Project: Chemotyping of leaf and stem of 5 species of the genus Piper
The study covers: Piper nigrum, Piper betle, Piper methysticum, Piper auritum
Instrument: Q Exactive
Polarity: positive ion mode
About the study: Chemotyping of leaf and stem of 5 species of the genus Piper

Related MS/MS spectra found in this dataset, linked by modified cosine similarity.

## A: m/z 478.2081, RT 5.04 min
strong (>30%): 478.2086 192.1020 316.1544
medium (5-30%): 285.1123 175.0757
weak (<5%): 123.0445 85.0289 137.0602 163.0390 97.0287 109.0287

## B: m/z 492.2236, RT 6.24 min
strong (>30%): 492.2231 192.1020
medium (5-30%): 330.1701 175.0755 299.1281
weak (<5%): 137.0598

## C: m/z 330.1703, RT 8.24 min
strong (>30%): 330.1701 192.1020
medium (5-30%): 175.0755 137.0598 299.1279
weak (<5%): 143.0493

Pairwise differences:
B = C +C6H10O5 (162.0533)
B = A +CH2 (14.0156)

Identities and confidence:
C: Putatively Reticuline (C19H23NO4, [M+H]+): c12cc(O)c(OC)cc1CCN(C)C2Cc1ccc(OC)c(O)c1
B: The ion is C25H34NO9+. Estimated probability 1.00.
A: The ion is C24H32NO9+.
